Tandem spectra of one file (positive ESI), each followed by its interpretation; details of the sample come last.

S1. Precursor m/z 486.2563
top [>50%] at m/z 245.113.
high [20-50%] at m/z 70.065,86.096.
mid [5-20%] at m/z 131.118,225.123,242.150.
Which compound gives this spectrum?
The ion is C21H36N5O8+. RT = 1.9 min.
Annotated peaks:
- 70.065 C4H8N+
- 86.096 C5H12N+
- 131.118 C6H15N2O+
- 225.123 C11H17N2O3+
- 242.150 C11H20N3O3+
- 245.113 C10H17N2O5+

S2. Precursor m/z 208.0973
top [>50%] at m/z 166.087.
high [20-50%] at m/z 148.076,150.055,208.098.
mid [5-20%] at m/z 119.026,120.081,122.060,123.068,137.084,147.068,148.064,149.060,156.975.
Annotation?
The ion is C11H14NO3+. RT = 1.9 min.
Annotated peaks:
- 120.081 C8H10N+
- 122.060 C7H8NO+
- 123.068 C7H9NO+•
- 137.084 C8H11NO+•
- 147.068 C9H9NO+•
- 148.076 C9H10NO+
- 149.060 C9H9O2+
- 150.055 C8H8NO2+
- 166.087 C9H12NO2+
- 208.098 precursor

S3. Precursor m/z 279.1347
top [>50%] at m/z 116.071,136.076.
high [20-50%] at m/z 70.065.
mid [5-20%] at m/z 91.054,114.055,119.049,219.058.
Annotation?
[M+H]+ of tyrosyl-proline (C14H18N2O4); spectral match. NC(Cc1ccc(O)cc1)C(=O)N1CCCC1C(=O)O A positional isomer or stereoisomer could give the same spectrum. RT = 2.0 min.
Annotated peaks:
- 70.065 C4H8N+ pyrrolinium (proline/pyrrolidine immonium)
- 91.054 C7H7+ benzyl/tropylium
- 114.055 C5H8NO2+ (piece *N1CCCC1C(=O)O)
- 116.071 C5H10NO2+ (piece *N1CCCC1C(=O)O)
- 119.049 C8H7O+
- 136.076 C8H10NO+ tyrosine immonium

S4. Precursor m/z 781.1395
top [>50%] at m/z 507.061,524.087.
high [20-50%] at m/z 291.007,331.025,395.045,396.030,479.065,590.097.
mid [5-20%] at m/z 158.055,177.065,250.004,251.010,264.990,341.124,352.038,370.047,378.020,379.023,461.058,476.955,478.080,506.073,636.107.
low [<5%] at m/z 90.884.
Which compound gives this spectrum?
Unknown. RT = 2.1 min

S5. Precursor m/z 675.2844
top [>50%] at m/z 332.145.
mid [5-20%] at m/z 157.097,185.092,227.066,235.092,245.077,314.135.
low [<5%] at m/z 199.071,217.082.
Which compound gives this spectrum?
The ion is C27H43N6O14+. Class: Polypeptides. RT = 2.1 min.
Annotated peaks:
- 157.097 C7H13N2O2+
- 185.092 C8H13N2O3+
- 199.071 C8H11N2O4+
- 217.082 C8H13N2O5+
- 227.066 C9H11N2O5+
- 235.092 C8H15N2O6+
- 245.077 C9H13N2O6+
- 314.135 C13H20N3O6+
- 332.145 C13H22N3O7+

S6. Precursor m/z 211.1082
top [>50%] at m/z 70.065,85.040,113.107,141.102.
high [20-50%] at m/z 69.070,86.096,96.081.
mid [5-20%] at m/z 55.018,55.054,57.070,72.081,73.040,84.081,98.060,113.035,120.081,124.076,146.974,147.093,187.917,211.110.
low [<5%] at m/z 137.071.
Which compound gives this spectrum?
The ion is C10H15N2O3+. RT = 2.2 min.
Annotated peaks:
- 55.018 C3H3O+
- 55.054 C4H7+
- 57.070 C4H9+
- 69.070 C5H9+
- 70.065 C4H8N+
- 72.081 C4H10N+
- 73.040 C2H5N2O+
- 84.081 C5H10N+
- 85.040 C3H5N2O+
- 86.096 C5H12N+
- 96.081 C6H10N+
- 98.060 C5H8NO+
- 113.035 C4H5N2O2+
- 113.107 C6H13N2+
- 120.081 C8H10N+
- 124.076 C7H10NO+
- 137.071 C7H9N2O+
- 141.102 C7H13N2O+
- 211.110 precursor
Candidates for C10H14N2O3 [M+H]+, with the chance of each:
- 0.15 1-acetyl-3-(2-methylpropylidene)piperazine-2,5-dione, CC(=O)N1CC(=O)NC(=CC(C)C)C1=O
- 0.85 something else

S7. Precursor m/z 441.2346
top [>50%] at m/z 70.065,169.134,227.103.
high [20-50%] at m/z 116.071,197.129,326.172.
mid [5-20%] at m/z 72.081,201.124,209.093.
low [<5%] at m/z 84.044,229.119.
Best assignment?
C20H33N4O7+; most likely C20H32N4O7 as [M+H]+. No structure assigned. RT = 2.3 min.
Annotated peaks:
- 70.065 C4H8N+
- 72.081 C4H10N+
- 84.044 C4H6NO+
- 116.071 C5H10NO2+
- 169.134 C9H17N2O+
- 197.129 C10H17N2O2+
- 201.124 C9H17N2O3+
- 209.093 C10H13N2O3+
- 227.103 C10H15N2O4+
- 229.119 C10H17N2O4+
- 326.172 C15H24N3O5+
Candidates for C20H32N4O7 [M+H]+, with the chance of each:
- 0.22 CC(C)C(NC(=O)C1CCCN1)C(=O)NC(CCC(=O)O)C(=O)N1CCCC1C(=O)O (in silico)
- 0.78 something else

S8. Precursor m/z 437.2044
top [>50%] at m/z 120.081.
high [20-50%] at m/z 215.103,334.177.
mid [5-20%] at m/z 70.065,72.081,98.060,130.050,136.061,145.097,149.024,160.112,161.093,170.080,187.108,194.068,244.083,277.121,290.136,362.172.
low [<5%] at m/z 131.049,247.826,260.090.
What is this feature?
C20H29N4O7+; most likely C20H28N4O7 as [M+H]+. No structure assigned. RT = 2.4 min.
Annotated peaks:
- 70.065 C4H8N+
- 72.081 C4H10N+
- 98.060 C5H8NO+
- 120.081 C8H10N+
- 130.050 C5H8NO3+
- 131.049 C9H7O+
- 145.097 C6H13N2O2+
- 149.024 C8H5O3+
- 160.112 C11H14N+
- 161.093 C6H13N2O3+
- 170.080 C8H12NO3+
- 187.108 C8H15N2O3+
- 215.103 C9H15N2O4+
- 277.121 C17H15N3O+•
- 290.136 C11H20N3O6+
- 362.172 C18H24N3O5+

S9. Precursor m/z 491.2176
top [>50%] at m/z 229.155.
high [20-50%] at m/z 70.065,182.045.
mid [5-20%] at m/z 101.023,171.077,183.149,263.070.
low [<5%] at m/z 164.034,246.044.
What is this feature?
The ion is C20H35N4O8S+. Class: Polypeptides. RT = 2.6 min.
Annotated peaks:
- 70.065 C4H8N+
- 101.023 C4H5O3+
- 164.034 C8H6NO3+
- 171.077 C7H11N2O3+
- 182.045 C8H8NO4+
- 183.149 C10H19N2O+
- 229.155 C11H21N2O3+
- 246.044 C9H12NO5S+

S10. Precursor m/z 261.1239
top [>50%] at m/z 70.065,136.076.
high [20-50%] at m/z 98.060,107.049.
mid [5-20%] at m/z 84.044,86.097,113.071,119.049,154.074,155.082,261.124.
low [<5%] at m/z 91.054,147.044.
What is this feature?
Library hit: cyclo(tyrosyl-prolyl); C14H16N2O3; [M+H]+; N1=C(O)C2CCCN2C(=O)C1Cc1ccc(O)cc1. Class: Carboxylic acids and derivatives. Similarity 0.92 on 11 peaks. RT = 2.8 min.
Annotated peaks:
- 70.065 C4H8N+ pyrrolinium (proline/pyrrolidine immonium)
- 98.060 C5H8NO+
- 107.049 C7H7O+ hydroxybenzyl
- 113.071 C5H9N2O+
- 119.049 C8H7O+
- 136.076 C8H10NO+ tyrosine immonium
- 147.044 C9H7O2+
- 155.082 C7H11N2O2+ (piece *C1N=C(O)C2CCCN2C1=O)
- 261.124 precursor

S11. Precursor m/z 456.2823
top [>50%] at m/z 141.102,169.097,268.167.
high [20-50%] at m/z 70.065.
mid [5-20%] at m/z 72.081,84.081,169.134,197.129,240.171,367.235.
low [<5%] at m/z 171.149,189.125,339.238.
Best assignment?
C21H38N5O6+; most likely C21H37N5O6 as [M+H]+. No structure assigned. RT = 2.8 min.
Annotated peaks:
- 70.065 C4H8N+
- 72.081 C4H10N+
- 84.081 C5H10N+
- 141.102 C7H13N2O+
- 169.097 C8H13N2O2+
- 169.134 C9H17N2O+
- 171.149 C9H19N2O+
- 197.129 C10H17N2O2+
- 240.171 C12H22N3O2+
- 339.238 C17H31N4O3+
- 367.235 C18H31N4O4+
Candidates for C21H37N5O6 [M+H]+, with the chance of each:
- 0.22 CC(N)C(=O)N1CCCC1C(=O)NC(C(=O)NC(C(=O)NC(C)C(=O)O)C(C)C)C(C)C (in silico)
- 0.78 something else

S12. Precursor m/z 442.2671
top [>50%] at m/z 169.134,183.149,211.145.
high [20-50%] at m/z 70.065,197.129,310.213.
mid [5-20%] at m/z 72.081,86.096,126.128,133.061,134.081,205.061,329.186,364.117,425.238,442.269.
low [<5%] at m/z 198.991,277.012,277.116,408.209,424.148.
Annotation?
C20H36N5O6+; most likely C20H35N5O6 as [M+H]+. No structure assigned. Class: Polypeptides. RT = 2.9 min.
Annotated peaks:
- 70.065 C4H8N+
- 72.081 C4H10N+
- 86.096 C5H12N+
- 126.128 C8H16N+
- 133.061 C4H9N2O3+
- 134.081 C5H12NO3+
- 169.134 C9H17N2O+
- 183.149 C10H19N2O+
- 197.129 C10H17N2O2+
- 205.061 C10H9N2O3+
- 211.145 C11H19N2O2+
- 310.213 C16H28N3O3+
- 329.186 C19H25N2O3+
- 425.238 C20H33N4O6+
- 442.269 precursor

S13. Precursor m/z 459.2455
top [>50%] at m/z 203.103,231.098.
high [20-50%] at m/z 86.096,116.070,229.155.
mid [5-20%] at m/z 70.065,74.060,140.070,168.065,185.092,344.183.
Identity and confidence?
C20H35N4O8+; most likely C20H34N4O8 as [M+H]+. No structure assigned. RT = 3.1 min.
Annotated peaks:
- 70.065 C4H8N+
- 74.060 C3H8NO+
- 86.096 C5H12N+
- 116.070 C5H10NO2+
- 140.070 C7H10NO2+
- 168.065 C8H10NO3+
- 185.092 C8H13N2O3+
- 203.103 C8H15N2O4+
- 229.155 C11H21N2O3+
- 231.098 C9H15N2O5+
Candidates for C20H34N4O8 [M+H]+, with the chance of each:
- 0.06 CCC(C)C(NC(=O)C(CCC(=O)O)NC(=O)C(N)C(C)O)C(=O)N1CCCC1C(=O)O (in silico)
- 0.06 CC(C)CC(NC(=O)C(CCC(=O)O)NC(=O)C(N)C(C)O)C(=O)N1CCCC1C(=O)O (in silico)
- 0.88 something else

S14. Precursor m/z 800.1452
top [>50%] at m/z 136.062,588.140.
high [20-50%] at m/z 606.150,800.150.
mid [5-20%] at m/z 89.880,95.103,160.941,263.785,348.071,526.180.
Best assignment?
Not annotated. RT = 3.4 min

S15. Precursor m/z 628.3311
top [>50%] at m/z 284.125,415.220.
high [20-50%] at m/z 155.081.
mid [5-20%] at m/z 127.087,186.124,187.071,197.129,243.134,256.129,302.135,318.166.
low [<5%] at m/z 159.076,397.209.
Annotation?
C27H46N7O10+; most likely C27H45N7O10 as [M+H]+. No structure assigned. RT = 3.4 min.
Annotated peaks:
- 127.087 C6H11N2O+
- 155.081 C7H11N2O2+
- 159.076 C6H11N2O3+
- 186.124 C8H16N3O2+
- 187.071 C7H11N2O4+
- 197.129 C10H17N2O2+
- 256.129 C11H18N3O4+
- 397.209 C18H29N4O6+
- 415.220 C18H31N4O7+
Candidates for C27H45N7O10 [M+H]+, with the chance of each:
- 0.08 CCC(C)C(NC(=O)C(CCC(=O)O)NC(=O)CNC(=O)C1CCCN1C(=O)C(NC(=O)C(N)CC(N)=O)C(C)C)C(=O)O (in silico)
- 0.03 CC(C)CC(NC(=O)C(CCC(=O)O)NC(=O)CNC(=O)C1CCCN1C(=O)C(NC(=O)C(N)CC(N)=O)C(C)C)C(=O)O (in silico)
- 0.89 something else

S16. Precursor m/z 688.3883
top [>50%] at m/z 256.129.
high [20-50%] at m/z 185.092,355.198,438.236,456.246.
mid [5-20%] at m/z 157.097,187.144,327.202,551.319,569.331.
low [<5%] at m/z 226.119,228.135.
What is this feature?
Unknown. RT = 3.5 min

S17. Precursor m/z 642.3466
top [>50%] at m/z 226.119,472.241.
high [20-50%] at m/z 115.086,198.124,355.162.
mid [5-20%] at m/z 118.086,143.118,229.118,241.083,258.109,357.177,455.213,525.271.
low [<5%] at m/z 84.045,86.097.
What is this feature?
C28H48N7O10+; most likely C28H47N7O10 as [M+H]+. No structure assigned. Class: Polypeptides. RT = 3.5 min.
Annotated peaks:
- 84.045 C4H6NO+
- 86.097 C5H12N+
- 115.086 C5H11N2O+
- 118.086 C5H12NO2+
- 143.118 C7H15N2O+
- 198.124 C9H16N3O2+
- 226.119 C10H16N3O3+
- 229.118 C10H17N2O4+
- 355.162 C15H23N4O6+
- 357.177 C15H25N4O6+
- 455.213 C20H31N4O8+
Candidates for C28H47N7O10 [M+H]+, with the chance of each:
- 0.10 CCC(C)C(NC(=O)CN)C(=O)N1CCCC1C(=O)NC(CCC(N)=O)C(=O)NC(CCC(=O)O)C(=O)NC(C(=O)O)C(C)C (in silico)
- 0.90 something else

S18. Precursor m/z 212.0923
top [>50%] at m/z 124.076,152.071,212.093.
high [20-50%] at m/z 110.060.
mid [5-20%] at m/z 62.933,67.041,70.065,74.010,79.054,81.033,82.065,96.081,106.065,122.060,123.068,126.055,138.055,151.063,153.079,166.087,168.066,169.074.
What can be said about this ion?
The ion is C10H14NO4+. RT = 3.6 min.
Annotated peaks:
- 70.065 C4H8N+
- 79.054 C6H7+
- 81.033 C5H5O+
- 82.065 C5H8N+
- 96.081 C6H10N+
- 106.065 C7H8N+
- 110.060 C6H8NO+
- 122.060 C7H8NO+
- 124.076 C7H10NO+
- 126.055 C6H8NO2+
- 138.055 C7H8NO2+
- 151.063 C8H9NO2+•
- 152.071 C8H10NO2+
- 153.079 C8H11NO2+•
- 166.087 C9H12NO2+
- 168.066 C8H10NO3+
- 212.093 precursor

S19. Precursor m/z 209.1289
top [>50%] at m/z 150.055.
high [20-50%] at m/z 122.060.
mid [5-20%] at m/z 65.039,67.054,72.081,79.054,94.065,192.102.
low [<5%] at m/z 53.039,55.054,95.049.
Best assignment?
The ion is C11H17N2O2+. RT = 3.7 min.
Annotated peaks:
- 53.039 C4H5+
- 55.054 C4H7+
- 65.039 C5H5+
- 67.054 C5H7+
- 72.081 C4H10N+
- 79.054 C6H7+
- 94.065 C6H8N+
- 95.049 C6H7O+
- 122.060 C7H8NO+
- 150.055 C8H8NO2+
- 192.102 C11H14NO2+

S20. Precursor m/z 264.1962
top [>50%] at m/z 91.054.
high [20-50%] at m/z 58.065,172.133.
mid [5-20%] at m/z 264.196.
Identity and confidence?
C16H26NO2+; most likely C16H26NO2 as [M]+. No structure assigned. Class: Benzene and substituted derivatives. RT = 3.9 min.
Annotated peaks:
- 58.065 C3H8N+
- 91.054 C7H7+
- 172.133 C9H18NO2+
- 264.196 precursor
Candidates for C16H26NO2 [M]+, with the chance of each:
- 0.18 C[N+](C)(CCCCCCC(=O)O)Cc1ccccc1 (in silico)
- 0.82 something else

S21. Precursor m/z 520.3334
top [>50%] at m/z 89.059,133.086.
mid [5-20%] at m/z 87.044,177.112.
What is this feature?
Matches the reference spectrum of undecaethylene glycol. Formula C22H46O12, ion [M+NH4]+, structure OCCOCCOCCOCCOCCOCCOCCOCCOCCOCCOCCO. RT = 4.0 min.
Annotated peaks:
- 87.044 C4H7O2+
- 89.059 C4H9O2+ (piece *CCOCCO)
- 133.086 C6H13O3+ (piece *CCOCCOCCO)
- 177.112 C8H17O4+ (piece *CCOCCOCCOCCO)

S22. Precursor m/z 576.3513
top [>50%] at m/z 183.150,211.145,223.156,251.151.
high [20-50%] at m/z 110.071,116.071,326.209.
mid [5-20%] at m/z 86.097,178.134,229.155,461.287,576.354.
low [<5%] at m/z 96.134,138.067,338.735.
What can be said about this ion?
C28H46N7O6+; most likely C28H45N7O6 as [M+H]+. No structure assigned. Class: Polypeptides. RT = 4.0 min.
Annotated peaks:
- 86.097 C5H12N+
- 110.071 C5H8N3+
- 116.071 C5H10NO2+
- 138.067 C6H8N3O+
- 178.134 C10H16N3+
- 183.150 C10H19N2O+
- 211.145 C11H19N2O2+
- 229.155 C11H21N2O3+
- 461.287 C23H37N6O4+
- 576.354 precursor
Candidates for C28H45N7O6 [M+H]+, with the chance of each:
- 0.30 CC(C)CC(NC(=O)C1CCCN1C(=O)C(CC(C)C)NC(=O)C(N)Cc1cnc[nH]1)C(=O)N1CCCC1C(=O)O
- 0.04 CC(C)CC(N)C(=O)NC(Cc1cnc[nH]1)C(=O)N1CCCC1C(=O)NC(CC(C)C)C(=O)N1CCCC1C(=O)O (in silico)
- 0.66 something else

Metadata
Sample origin: Burkholderia
Mass spectrometer: Orbitrap ID-X
Extract: methanol pellet extraction
Method: Orbitrap ID-X LC-MS/MS
Medium: M20
Data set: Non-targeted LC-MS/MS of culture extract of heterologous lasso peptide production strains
